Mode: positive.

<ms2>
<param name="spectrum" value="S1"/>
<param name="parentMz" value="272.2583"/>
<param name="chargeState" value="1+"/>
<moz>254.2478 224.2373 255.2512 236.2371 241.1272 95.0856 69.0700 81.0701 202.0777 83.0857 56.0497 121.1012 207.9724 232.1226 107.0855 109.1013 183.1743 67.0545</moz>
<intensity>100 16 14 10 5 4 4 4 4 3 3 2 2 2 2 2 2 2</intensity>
<ion>"C16H32NO+ (H2O lost)" "C15H30N+ (CH4O2 lost)" "" "C16H30N+ (2 H2O lost)" "" "C7H11+ (C9H23NO2 lost)" "" "" "" "" "" "" "" "" "" "" "" ""</ion>
</ms2>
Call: Ion C16H34NO2+, likely [M+H]+ of C16H33NO2; structure open. Observed at 15.5 min. Energy setting: 25.

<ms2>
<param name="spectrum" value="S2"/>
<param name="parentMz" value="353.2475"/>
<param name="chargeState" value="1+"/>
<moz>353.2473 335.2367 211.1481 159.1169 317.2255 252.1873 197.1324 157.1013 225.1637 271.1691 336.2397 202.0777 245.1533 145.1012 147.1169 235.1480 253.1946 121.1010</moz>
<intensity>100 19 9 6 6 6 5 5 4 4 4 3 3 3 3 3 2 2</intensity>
<ion>"C24H33O2+ precursor" "C24H31O+ (H2O lost)" "C16H19+ (C8H14O2 lost)" "C12H15+ (C12H18O2 lost)" "C24H29+ (2 H2O lost)" "C19H24+•" "C15H17+ (C9H16O2 lost)" "C12H13+ (C12H20O2 lost)" "C17H21+ (C7H12O2 lost)" "C18H23O2+ (C6H10 lost)" "" "" "C16H21O2+ (C8H12 lost)" "C11H13+" "C11H15+" "C18H19+ (C6H14O2 lost)" "C19H25+ (C5H8O2 lost)" "C9H13+"</ion>
</ms2>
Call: The ion is C24H33O2+. Likely class: Steroids and steroid derivatives. Observed at 15.5 min. Energy setting: 25.

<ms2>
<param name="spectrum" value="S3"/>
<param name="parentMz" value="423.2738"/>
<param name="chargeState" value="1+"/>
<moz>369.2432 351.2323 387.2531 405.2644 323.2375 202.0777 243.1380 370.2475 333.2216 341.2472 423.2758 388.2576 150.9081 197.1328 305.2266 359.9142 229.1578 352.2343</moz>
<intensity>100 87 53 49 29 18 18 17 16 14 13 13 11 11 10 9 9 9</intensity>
<ion>"C24H33O3+ (3 H2O lost)" "C24H31O2+ (H8O4 lost)" "C24H35O4+ (2 H2O lost)" "C24H37O5+ (H2O lost)" "C23H31O+ (CH8O5 lost)" "" "" "" "C24H29O+ (H10O5 lost)" "C23H33O2+ (CH6O4 lost)" "C24H39O6+ precursor" "" "" "" "C23H29+ (CH10O6 lost)" "" "C16H21O+ (C8H18O5 lost)" ""</ion>
</ms2>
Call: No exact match. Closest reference: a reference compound, CC(CCC(=O)O)C1CCC2C3C(=O)C(=O)C4CC(O)CCC4(C)C3CCC12C ([M+H]+ 405.2636), shifted by +18.0106 (+H2O). Ion formula C24H39O6+. The link is tentative. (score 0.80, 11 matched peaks). Observed at 15.4 min. Energy setting: 25.

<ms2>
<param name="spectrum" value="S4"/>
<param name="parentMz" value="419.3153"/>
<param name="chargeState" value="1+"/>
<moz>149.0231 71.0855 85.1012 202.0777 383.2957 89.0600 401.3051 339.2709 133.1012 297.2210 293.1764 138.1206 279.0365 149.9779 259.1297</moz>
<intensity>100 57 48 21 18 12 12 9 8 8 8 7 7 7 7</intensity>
<ion>"C8H5O3+" "C5H11+" "C6H13+" "" "C26H39O2+ (2 H2O lost)" "" "C26H41O3+ (H2O lost)" "" "C10H13+" "" "" "" "" "" ""</ion>
</ms2>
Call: The ion is C26H43O4+. Likely class: Benzene and substituted derivatives. Observed at 15.5 min. Energy setting: 25.

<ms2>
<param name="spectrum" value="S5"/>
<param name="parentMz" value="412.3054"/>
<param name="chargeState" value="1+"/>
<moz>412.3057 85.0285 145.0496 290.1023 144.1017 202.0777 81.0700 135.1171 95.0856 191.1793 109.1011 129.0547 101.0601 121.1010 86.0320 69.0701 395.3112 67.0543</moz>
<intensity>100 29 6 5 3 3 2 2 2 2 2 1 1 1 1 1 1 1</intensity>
<ion>"C23H42NO5+ precursor" "C4H5O2+" "C6H9O4+" "" "C7H14NO2+" "" "C6H9+" "C10H15+" "C7H11+" "C14H23+" "C8H13+" "C6H9O3+" "C5H9O2+" "C9H13+" "" "C5H9+" "" ""</ion>
</ms2>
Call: acylcarnitine; CAR 16:2;O; C23H41NO5; [M+H]+. The places of the oxygens and of any double bond are not determined. Observed at 15.7 min. Energy setting: 25.

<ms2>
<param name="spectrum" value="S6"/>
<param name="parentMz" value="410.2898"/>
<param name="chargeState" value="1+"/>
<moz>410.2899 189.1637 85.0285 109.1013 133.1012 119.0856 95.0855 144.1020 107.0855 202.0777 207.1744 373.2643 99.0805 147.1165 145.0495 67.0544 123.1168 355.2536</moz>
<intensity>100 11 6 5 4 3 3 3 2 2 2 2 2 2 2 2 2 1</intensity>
<ion>"C23H40NO5+ precursor" "C14H21+" "C4H5O2+" "C8H13+" "C10H13+" "C9H11+" "C7H11+" "C7H14NO2+" "C8H11+" "" "C14H23O+" "" "C6H11O+" "C11H15+" "C6H9O4+" "C5H7+" "C9H15+" ""</ion>
</ms2>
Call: Fragments are those of a acylcarnitine. Mass fits CAR 16:3;O, C23H39NO5, as [M+H]+. Observed at 15.5 min. Energy setting: 25.

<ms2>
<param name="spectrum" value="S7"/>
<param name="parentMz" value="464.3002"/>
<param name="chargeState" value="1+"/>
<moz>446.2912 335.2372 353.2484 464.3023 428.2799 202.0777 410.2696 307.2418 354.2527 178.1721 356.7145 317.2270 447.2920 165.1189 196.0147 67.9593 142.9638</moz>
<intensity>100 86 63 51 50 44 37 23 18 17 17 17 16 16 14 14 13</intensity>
<ion>"C26H40NO5+ (H2O lost)" "C24H31O+ (C2H11NO5 lost)" "C24H33O2+ (C2H9NO4 lost)" "C26H42NO6+ precursor" "C26H38NO4+ (2 H2O lost)" "" "C26H36NO3+ (3 H2O lost)" "C23H31+ (C3H11NO6 lost)" "" "" "" "C24H29+ (C2H13NO6 lost)" "" "" "" "" ""</ion>
</ms2>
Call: Tentative composition C26H42NO6+. Observed at 15.6 min. Energy setting: 25.

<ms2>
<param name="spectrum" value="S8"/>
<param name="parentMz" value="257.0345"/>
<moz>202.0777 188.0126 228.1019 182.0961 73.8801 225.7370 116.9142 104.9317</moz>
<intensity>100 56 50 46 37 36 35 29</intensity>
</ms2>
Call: Not annotated. Observed at 15.7 min. Energy setting: 25.

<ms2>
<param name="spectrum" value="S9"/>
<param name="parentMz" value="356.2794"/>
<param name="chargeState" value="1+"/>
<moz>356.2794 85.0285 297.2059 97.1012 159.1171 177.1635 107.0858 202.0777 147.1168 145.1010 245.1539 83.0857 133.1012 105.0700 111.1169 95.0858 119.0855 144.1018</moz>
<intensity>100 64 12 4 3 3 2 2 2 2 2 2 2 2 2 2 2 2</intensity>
<ion>"C20H38NO4+ precursor" "C4H5O2+" "C17H29O4+ (C3H9N lost)" "C7H13+" "C12H15+ (C8H23NO4 lost)" "C13H21+ (C7H17NO4 lost)" "" "" "" "" "" "" "" "" "" "" "" ""</ion>
</ms2>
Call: Level 3: CAR 13:1 | C20H37NO4 | [M+H]+. The chain is known only by its carbons and double bonds. Observed at 15.7 min. Energy setting: 25.

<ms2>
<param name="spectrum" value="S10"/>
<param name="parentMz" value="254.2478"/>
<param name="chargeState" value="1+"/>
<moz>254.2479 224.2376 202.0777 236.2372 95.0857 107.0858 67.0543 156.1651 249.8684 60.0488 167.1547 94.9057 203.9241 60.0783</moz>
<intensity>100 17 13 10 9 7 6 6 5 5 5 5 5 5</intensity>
<ion>"C16H32NO+ precursor" "C15H30N+ (CH2O lost)" "" "C16H30N+ (H2O lost)" "C7H11+ (C9H21NO lost)" "C8H11+ (C8H21NO lost)" "C5H7+ (C11H25NO lost)" "" "" "" "" "" "" ""</ion>
</ms2>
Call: The ion is C16H32NO+. Observed at 15.5 min. Energy setting: 25.

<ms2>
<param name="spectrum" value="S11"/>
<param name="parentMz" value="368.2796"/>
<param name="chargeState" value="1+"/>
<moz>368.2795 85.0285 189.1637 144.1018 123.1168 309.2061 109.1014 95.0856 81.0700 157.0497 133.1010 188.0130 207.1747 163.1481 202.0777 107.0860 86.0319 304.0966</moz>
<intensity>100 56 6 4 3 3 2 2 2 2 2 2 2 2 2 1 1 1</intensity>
<ion>"C21H38NO4+ precursor" "C4H5O2+" "C14H21+ (C7H17NO4 lost)" "C7H14NO2+" "C9H15+" "C18H29O4+ (C3H9N lost)" "C8H13+" "C7H11+" "C6H9+" "" "" "" "" "" "" "" "" ""</ion>
</ms2>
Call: Lipid: CAR 14:2 (C21H37NO4, [M+H]+). Observed at 15.7 min. Energy setting: 25.

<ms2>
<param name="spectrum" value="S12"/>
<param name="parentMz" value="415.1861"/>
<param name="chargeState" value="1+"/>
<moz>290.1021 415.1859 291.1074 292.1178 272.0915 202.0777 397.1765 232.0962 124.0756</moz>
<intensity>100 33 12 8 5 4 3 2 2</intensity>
<ion>"C15H16NO5+ (C7H11NO lost)" "C22H27N2O6+ precursor" "" "C15H18NO5+ (C7H9NO lost)" "C15H14NO4+ (C7H13NO2 lost)" "" "" "" ""</ion>
</ms2>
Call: Tentative composition C22H27N2O6+. Observed at 15.5 min. Energy setting: 25.

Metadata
Organism: Homo sapiens
MS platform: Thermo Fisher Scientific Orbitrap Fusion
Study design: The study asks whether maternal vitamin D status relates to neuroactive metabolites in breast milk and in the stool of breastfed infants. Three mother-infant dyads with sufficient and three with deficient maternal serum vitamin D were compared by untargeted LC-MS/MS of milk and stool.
Material: infant stool
Extract: methanol
Clinical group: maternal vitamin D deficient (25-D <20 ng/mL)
Run details: chromatography: Reversed phase; Phenomenex Luna C18 (100 mm x 1 mm, 3-micron, 100 angstrom Pore); vitamin d status: Low
Project: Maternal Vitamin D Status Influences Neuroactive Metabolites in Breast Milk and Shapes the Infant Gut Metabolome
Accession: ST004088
